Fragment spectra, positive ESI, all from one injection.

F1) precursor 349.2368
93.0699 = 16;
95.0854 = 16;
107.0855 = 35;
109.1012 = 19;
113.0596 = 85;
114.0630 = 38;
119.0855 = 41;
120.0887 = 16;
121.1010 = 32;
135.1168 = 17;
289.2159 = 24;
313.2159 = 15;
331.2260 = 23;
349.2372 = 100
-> Ion formula C21H33O4+; adduct and structure open. RT = 295 s.
Fragment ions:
- m/z 93.0699 C7H9+
- m/z 95.0854 C7H11+
- m/z 107.0855 C8H11+
- m/z 109.1012 C8H13+
- m/z 113.0596 C6H9O2+
- m/z 119.0855 C9H11+
- m/z 135.1168 C10H15+
- m/z 289.2159 C19H29O2+ (C2H4O2 lost)
- m/z 313.2159 C21H29O2+ (2 H2O lost)
- m/z 331.2260 C21H31O3+ (H2O lost)
- m/z 349.2372 C21H33O4+ precursor
Chance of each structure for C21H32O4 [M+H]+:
- 28% Alfadolone, CC12CC(=O)C3C(CCC4CC(O)CCC43C)C1CCC2C(=O)CO
- 4% CC(=O)C1(O)CCC2C3CCC4CC(O)CCC4(C)C3C(=O)CC21C
- 68% none of these

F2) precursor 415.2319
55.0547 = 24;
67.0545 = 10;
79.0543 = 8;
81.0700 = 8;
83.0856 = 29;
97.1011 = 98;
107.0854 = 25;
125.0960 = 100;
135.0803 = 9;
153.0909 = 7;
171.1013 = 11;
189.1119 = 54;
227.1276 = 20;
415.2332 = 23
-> Ion formula C21H35O8+; adduct and structure open. RT = 277 s.
Fragment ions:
- m/z 55.0547 C4H7+
- m/z 67.0545 C5H7+
- m/z 79.0543 C6H7+
- m/z 81.0700 C6H9+
- m/z 83.0856 C6H11+
- m/z 97.1011 C7H13+
- m/z 107.0854 C8H11+
- m/z 125.0960 C8H13O+
- m/z 135.0803 C9H11O+
- m/z 153.0909 C9H13O2+
- m/z 171.1013 C9H15O3+
- m/z 189.1119 C9H17O4+
- m/z 227.1276 C12H19O4+ (C9H16O4 lost)
- m/z 415.2332 C21H35O8+ precursor

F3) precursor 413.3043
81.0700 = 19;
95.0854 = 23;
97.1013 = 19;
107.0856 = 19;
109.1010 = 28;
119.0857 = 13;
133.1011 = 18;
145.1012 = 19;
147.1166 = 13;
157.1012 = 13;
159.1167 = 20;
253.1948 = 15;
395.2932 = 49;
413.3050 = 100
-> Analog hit: 9-acetyl-17-hydroxy-10,14-dimethyl-20-oxahexacyclo[11.9.0.0<2,10>.0<4,9>.0<14, 19>.0<19,21>]docosane | CC(=O)C12CCCCC1CC1C3CC4OC45CC(O)CCC5(C)C3CCC12C | [M+H-H2O]+ | delta +44.0262 | +C2H4O. That gives C27H41O3+. The formula is firmer than the structure. RT = 291 s.
Fragment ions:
- m/z 81.0700 C6H9+
- m/z 95.0854 C7H11+
- m/z 107.0856 C8H11+
- m/z 109.1010 C8H13+
- m/z 119.0857 C9H11+
- m/z 145.1012 C11H13+
- m/z 147.1166 C11H15+
- m/z 157.1012 C12H13+
- m/z 159.1167 C12H15+
- m/z 395.2932 C27H39O2+ (H2O lost)
- m/z 413.3050 C27H41O3+ precursor

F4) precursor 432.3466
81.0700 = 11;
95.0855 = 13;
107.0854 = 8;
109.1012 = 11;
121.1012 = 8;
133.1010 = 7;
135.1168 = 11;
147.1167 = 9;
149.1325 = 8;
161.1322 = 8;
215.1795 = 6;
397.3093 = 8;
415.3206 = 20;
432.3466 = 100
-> Ion formula C27H46NO3+; adduct and structure open. RT = 282 s.
Fragment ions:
- m/z 81.0700 C6H9+
- m/z 95.0855 C7H11+
- m/z 107.0854 C8H11+
- m/z 109.1012 C8H13+
- m/z 135.1168 C10H15+
- m/z 147.1167 C11H15+
- m/z 149.1325 C11H17+
- m/z 161.1322 C12H17+
- m/z 215.1795 C16H23+
- m/z 397.3093 C27H41O2+ (H2O + NH3 lost)
- m/z 415.3206 C27H43O3+ (NH3 lost)
- m/z 432.3466 C27H46NO3+ precursor

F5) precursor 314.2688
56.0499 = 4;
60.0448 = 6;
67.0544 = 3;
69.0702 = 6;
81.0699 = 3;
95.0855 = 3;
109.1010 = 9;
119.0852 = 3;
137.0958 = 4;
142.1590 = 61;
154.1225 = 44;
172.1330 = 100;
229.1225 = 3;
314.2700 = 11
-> Ion formula C18H36NO3+; adduct and structure open. RT = 279 s.
Fragment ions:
- m/z 56.0499 C3H6N+
- m/z 60.0448 C2H6NO+
- m/z 69.0702 C5H9+
- m/z 109.1010 C8H13+
- m/z 142.1590 C9H20N+ (C9H16O3 lost)
- m/z 154.1225 C9H16NO+ (C9H20O2 lost)
- m/z 172.1330 C9H18NO2+ (C9H18O lost)
- m/z 314.2700 C18H36NO3+ precursor

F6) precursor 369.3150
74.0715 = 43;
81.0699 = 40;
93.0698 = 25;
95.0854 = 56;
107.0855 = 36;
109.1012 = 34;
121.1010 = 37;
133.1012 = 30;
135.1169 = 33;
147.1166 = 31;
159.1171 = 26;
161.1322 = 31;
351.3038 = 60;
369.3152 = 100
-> Ion formula C26H41O+; adduct and structure open. Likely class: Steroids and steroid derivatives. RT = 296 s.
Fragment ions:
- m/z 81.0699 C6H9+
- m/z 93.0698 C7H9+
- m/z 95.0854 C7H11+
- m/z 107.0855 C8H11+
- m/z 109.1012 C8H13+
- m/z 135.1169 C10H15+
- m/z 147.1166 C11H15+
- m/z 159.1171 C12H15+
- m/z 161.1322 C12H17+
- m/z 351.3038 C26H39+ (H2O lost)
- m/z 369.3152 C26H41O+ precursor

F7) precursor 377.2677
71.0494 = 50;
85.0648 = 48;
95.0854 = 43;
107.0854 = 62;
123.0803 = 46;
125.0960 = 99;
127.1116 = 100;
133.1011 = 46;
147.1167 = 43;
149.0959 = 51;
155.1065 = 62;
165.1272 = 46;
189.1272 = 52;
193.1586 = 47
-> Ion formula C23H37O4+; adduct and structure open. Another ion of the same compound would help confirm this. RT = 284 s.
Fragment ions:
- m/z 71.0494 C4H7O+
- m/z 85.0648 C5H9O+
- m/z 95.0854 C7H11+
- m/z 107.0854 C8H11+
- m/z 123.0803 C8H11O+
- m/z 125.0960 C8H13O+
- m/z 127.1116 C8H15O+
- m/z 147.1167 C11H15+
- m/z 149.0959 C10H13O+
- m/z 155.1065 C9H15O2+
- m/z 165.1272 C11H17O+
- m/z 189.1272 C13H17O+ (C10H20O3 lost)
- m/z 193.1586 C13H21O+ (C10H16O3 lost)

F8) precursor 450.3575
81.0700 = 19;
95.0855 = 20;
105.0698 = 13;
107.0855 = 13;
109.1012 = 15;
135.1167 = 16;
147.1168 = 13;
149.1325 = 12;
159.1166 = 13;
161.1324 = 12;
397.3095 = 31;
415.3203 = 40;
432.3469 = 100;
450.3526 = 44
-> Ion formula C27H48NO4+; adduct and structure open. Likely class: Steroids and steroid derivatives. RT = 286 s.
Fragment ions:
- m/z 81.0700 C6H9+
- m/z 95.0855 C7H11+
- m/z 105.0698 C8H9+
- m/z 107.0855 C8H11+
- m/z 109.1012 C8H13+
- m/z 135.1167 C10H15+
- m/z 147.1168 C11H15+
- m/z 149.1325 C11H17+
- m/z 159.1166 C12H15+
- m/z 161.1324 C12H17+
- m/z 397.3095 C27H41O2+ (2 H2O + NH3 lost)
- m/z 415.3203 C27H43O3+ (H2O + NH3 lost)
- m/z 432.3469 C27H46NO3+ (H2O lost)
- m/z 450.3526 C27H48NO4+ precursor

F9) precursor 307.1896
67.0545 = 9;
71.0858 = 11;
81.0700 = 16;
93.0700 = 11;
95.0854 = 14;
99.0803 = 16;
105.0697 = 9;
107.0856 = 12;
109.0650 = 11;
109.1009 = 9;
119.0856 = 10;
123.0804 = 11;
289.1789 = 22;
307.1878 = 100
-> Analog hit: FA 18:3;O2 | [M+H-H2O]+ | delta +13.9793 | +O -H2. Ion formula C18H27O4+. The link is tentative. RT = 292 s.
Fragment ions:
- m/z 67.0545 C5H7+
- m/z 81.0700 C6H9+
- m/z 93.0700 C7H9+
- m/z 95.0854 C7H11+
- m/z 105.0697 C8H9+
- m/z 107.0856 C8H11+
- m/z 109.0650 C7H9O+ (C11H18O3 lost)
- m/z 109.1009 C8H13+ (C10H14O4 lost)
- m/z 119.0856 C9H11+ (C9H16O4 lost)
- m/z 123.0804 C8H11O+ (C10H16O3 lost)
- m/z 289.1789 C18H25O3+ (H2O lost)
- m/z 307.1878 C18H27O4+ precursor

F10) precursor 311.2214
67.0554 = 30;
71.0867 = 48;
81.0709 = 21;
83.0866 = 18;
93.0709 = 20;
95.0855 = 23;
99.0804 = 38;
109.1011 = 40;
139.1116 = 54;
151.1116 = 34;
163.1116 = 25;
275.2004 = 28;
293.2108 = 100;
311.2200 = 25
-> Ion formula C18H31O4+; adduct and structure open. RT = 282 s.
Fragment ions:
- m/z 95.0855 C7H11+
- m/z 99.0804 C6H11O+
- m/z 109.1011 C8H13+
- m/z 139.1116 C9H15O+ (C9H16O3 lost)
- m/z 151.1116 C10H15O+ (C8H16O3 lost)
- m/z 163.1116 C11H15O+ (C7H16O3 lost)
- m/z 275.2004 C18H27O2+ (2 H2O lost)
- m/z 293.2108 C18H29O3+ (H2O lost)
- m/z 311.2200 C18H31O4+ precursor

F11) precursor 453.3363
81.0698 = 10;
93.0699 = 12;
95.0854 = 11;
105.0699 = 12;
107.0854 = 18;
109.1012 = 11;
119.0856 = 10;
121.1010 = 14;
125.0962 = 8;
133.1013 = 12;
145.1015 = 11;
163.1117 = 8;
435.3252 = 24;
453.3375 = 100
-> Ion formula C30H45O3+; adduct and structure open. RT = 298 s.
Fragment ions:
- m/z 81.0698 C6H9+
- m/z 93.0699 C7H9+
- m/z 95.0854 C7H11+
- m/z 105.0699 C8H9+
- m/z 107.0854 C8H11+
- m/z 109.1012 C8H13+
- m/z 119.0856 C9H11+
- m/z 125.0962 C8H13O+
- m/z 145.1015 C11H13+
- m/z 163.1117 C11H15O+
- m/z 435.3252 C30H43O2+ (H2O lost)
- m/z 453.3375 C30H45O3+ precursor

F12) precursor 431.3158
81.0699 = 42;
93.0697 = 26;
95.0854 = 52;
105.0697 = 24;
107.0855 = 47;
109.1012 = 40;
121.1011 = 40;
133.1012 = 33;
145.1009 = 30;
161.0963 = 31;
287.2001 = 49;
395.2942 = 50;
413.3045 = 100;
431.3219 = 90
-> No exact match. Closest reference: Deoxycholic acid, CC(CCC(=O)O)C1CCC2C3CCC4CC(O)CCC4(C)C3CC(O)C12C ([M+H-H2O]+ 375.2894), shifted by +56.0262 (+C3H4O). Ion formula C27H43O4+. The formula is firmer than the structure. RT = 291 s.
Fragment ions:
- m/z 81.0699 C6H9+
- m/z 93.0697 C7H9+
- m/z 95.0854 C7H11+
- m/z 105.0697 C8H9+
- m/z 107.0855 C8H11+
- m/z 109.1012 C8H13+
- m/z 145.1009 C11H13+
- m/z 161.0963 C11H13O+
- m/z 395.2942 C27H39O2+ (2 H2O lost)
- m/z 413.3045 C27H41O3+ (H2O lost)

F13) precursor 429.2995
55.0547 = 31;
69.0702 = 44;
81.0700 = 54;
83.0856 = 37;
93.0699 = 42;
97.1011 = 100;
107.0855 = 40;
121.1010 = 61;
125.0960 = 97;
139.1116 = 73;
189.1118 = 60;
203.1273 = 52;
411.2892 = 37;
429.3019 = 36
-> Ion formula C27H41O4+; adduct and structure open. RT = 293 s.
Fragment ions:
- m/z 55.0547 C4H7+
- m/z 69.0702 C5H9+
- m/z 81.0700 C6H9+
- m/z 83.0856 C6H11+
- m/z 93.0699 C7H9+
- m/z 97.1011 C7H13+
- m/z 107.0855 C8H11+
- m/z 125.0960 C8H13O+
- m/z 139.1116 C9H15O+
- m/z 189.1118 C9H17O4+
- m/z 203.1273 C10H19O4+
- m/z 411.2892 C27H39O3+ (H2O lost)
- m/z 429.3019 C27H41O4+ precursor

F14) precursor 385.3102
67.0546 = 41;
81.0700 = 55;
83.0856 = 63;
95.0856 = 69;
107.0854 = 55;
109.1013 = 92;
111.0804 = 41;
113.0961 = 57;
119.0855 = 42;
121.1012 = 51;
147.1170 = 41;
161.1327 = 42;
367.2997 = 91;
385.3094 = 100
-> Ion formula C26H41O2+; adduct and structure open. RT = 302 s.
Fragment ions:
- m/z 67.0546 C5H7+
- m/z 81.0700 C6H9+
- m/z 83.0856 C6H11+
- m/z 95.0856 C7H11+
- m/z 107.0854 C8H11+
- m/z 109.1013 C8H13+
- m/z 111.0804 C7H11O+
- m/z 113.0961 C7H13O+
- m/z 119.0855 C9H11+
- m/z 147.1170 C11H15+
- m/z 161.1327 C12H17+
- m/z 367.2997 C26H39O+ (H2O lost)
- m/z 385.3094 C26H41O2+ precursor

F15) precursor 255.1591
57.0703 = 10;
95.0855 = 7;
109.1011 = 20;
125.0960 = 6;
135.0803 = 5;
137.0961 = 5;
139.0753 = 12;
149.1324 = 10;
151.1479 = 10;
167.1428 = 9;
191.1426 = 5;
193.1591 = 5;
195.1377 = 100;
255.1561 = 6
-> Ion formula C14H23O4+; adduct and structure open. RT = 288 s.
Fragment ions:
- m/z 57.0703 C4H9+ (C10H14O4 lost)
- m/z 95.0855 C7H11+ (C7H12O4 lost)
- m/z 109.1011 C8H13+ (C6H10O4 lost)
- m/z 125.0960 C8H13O+ (C6H10O3 lost)
- m/z 135.0803 C9H11O+ (C5H12O3 lost)
- m/z 137.0961 C9H13O+ (C5H10O3 lost)
- m/z 139.0753 C8H11O2+ (C6H12O2 lost)
- m/z 149.1324 C11H17+ (C3H6O4 lost)
- m/z 151.1479 C11H19+ (C3H4O4 lost)
- m/z 167.1428 C11H19O+ (C3H4O3 lost)
- m/z 191.1426 C13H19O+ (CH2O2 + H2O lost)
- m/z 193.1591 C13H21O+ (CH2O3 lost)
- m/z 195.1377 C12H19O2+ (C2H4O2 lost)
- m/z 255.1561 C14H23O4+ precursor

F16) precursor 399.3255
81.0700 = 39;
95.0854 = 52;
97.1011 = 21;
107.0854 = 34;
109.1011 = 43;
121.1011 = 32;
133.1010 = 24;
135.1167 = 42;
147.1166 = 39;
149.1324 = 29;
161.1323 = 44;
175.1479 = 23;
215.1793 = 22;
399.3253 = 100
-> Level 3: related to the [M+H-2H2O]+ ion of ChenoDeoxyCholic acid, CC(CCC(=O)O)C1CCC2C3C(O)CC4CC(O)CCC4(C)C3CCC12C, with +C3H6 (+42.0470 Da). That gives C27H43O2+. RT = 288 s.
Fragment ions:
- m/z 81.0700 C6H9+
- m/z 95.0854 C7H11+
- m/z 97.1011 C7H13+
- m/z 107.0854 C8H11+
- m/z 109.1011 C8H13+
- m/z 135.1167 C10H15+
- m/z 147.1166 C11H15+
- m/z 149.1324 C11H17+
- m/z 161.1323 C12H17+
- m/z 175.1479 C13H19+
- m/z 215.1793 C16H23+ (C11H20O2 lost)
- m/z 399.3253 C27H43O2+ precursor

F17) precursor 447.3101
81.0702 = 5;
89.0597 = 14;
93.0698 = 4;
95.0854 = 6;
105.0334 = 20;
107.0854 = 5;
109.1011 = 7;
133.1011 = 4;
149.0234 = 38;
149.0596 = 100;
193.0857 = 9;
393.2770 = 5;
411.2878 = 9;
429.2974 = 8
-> Best ion formula, uncertain: C27H43O5+. RT = 292 s.
Fragment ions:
- m/z 81.0702 C6H9+
- m/z 93.0698 C7H9+
- m/z 95.0854 C7H11+
- m/z 105.0334 C7H5O+
- m/z 107.0854 C8H11+
- m/z 109.1011 C8H13+
- m/z 149.0234 C8H5O3+
- m/z 149.0596 C9H9O2+
- m/z 193.0857 C11H13O3+

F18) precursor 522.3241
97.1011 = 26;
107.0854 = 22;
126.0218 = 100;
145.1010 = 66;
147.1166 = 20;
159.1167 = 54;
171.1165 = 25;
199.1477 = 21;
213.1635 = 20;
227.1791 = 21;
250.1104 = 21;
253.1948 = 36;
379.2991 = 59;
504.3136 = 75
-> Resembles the [M+H-2H2O]+ spectrum of Taurocholic acid (CC(CCC(O)=NCCS(=O)(=O)O)C1CCC2C3C(O)CC4CC(O)CCC4(C)C3CC(O)C12C, m/z 480.2778); the precursor differs by +C3H6. That gives C29H48NO5S+. The formula is firmer than the structure. RT = 281 s.
Fragment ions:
- m/z 107.0854 C8H11+
- m/z 126.0218 C2H8NO3S+
- m/z 145.1010 C11H13+
- m/z 147.1166 C11H15+
- m/z 159.1167 C12H15+
- m/z 171.1165 C13H15+
- m/z 199.1477 C15H19+
- m/z 213.1635 C16H21+
- m/z 227.1791 C17H23+
- m/z 250.1104 C10H20NO4S+
- m/z 253.1948 C19H25+
- m/z 379.2991 C27H39O+ (C2H9NO4S lost)
- m/z 504.3136 C29H46NO4S+ (H2O lost)

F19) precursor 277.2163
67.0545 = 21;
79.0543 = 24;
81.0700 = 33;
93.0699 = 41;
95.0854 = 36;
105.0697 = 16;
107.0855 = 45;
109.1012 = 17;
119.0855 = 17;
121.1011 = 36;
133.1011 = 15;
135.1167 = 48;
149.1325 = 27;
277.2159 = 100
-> Ion formula C18H29O2+; adduct and structure open. RT = 290 s.
Fragment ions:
- m/z 67.0545 C5H7+
- m/z 79.0543 C6H7+ (C12H22O2 lost)
- m/z 81.0700 C6H9+ (C12H20O2 lost)
- m/z 93.0699 C7H9+ (C11H20O2 lost)
- m/z 95.0854 C7H11+ (C11H18O2 lost)
- m/z 105.0697 C8H9+ (C10H20O2 lost)
- m/z 107.0855 C8H11+ (C10H18O2 lost)
- m/z 109.1012 C8H13+ (C10H16O2 lost)
- m/z 119.0855 C9H11+ (C9H18O2 lost)
- m/z 135.1167 C10H15+ (C8H14O2 lost)
- m/z 149.1325 C11H17+ (C7H12O2 lost)
- m/z 277.2159 C18H29O2+ precursor

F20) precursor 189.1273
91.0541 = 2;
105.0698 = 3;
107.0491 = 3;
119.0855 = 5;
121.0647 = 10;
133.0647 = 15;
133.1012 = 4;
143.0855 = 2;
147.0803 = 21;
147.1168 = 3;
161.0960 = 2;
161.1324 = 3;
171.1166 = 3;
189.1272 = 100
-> Ion formula C13H17O+; adduct and structure open. RT = 279 s.
Fragment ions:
- m/z 91.0541 C7H7+ (C6H10O lost)
- m/z 105.0698 C8H9+ (C5H8O lost)
- m/z 107.0491 C7H7O+ (C6H10 lost)
- m/z 119.0855 C9H11+ (C4H6O lost)
- m/z 121.0647 C8H9O+ (C5H8 lost)
- m/z 133.0647 C9H9O+ (C4H8 lost)
- m/z 143.0855 C11H11+ (C2H6O lost)
- m/z 147.0803 C10H11O+ (C3H6 lost)
- m/z 147.1168 C11H15+ (C2H2O lost)
- m/z 161.0960 C11H13O+ (C2H4 lost)
- m/z 161.1324 C12H17+ (CO lost)
- m/z 171.1166 C13H15+ (H2O lost)
- m/z 189.1272 C13H17O+ precursor

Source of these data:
Source given for the study: environmental samples
Acquired on: Q Exactive
Method: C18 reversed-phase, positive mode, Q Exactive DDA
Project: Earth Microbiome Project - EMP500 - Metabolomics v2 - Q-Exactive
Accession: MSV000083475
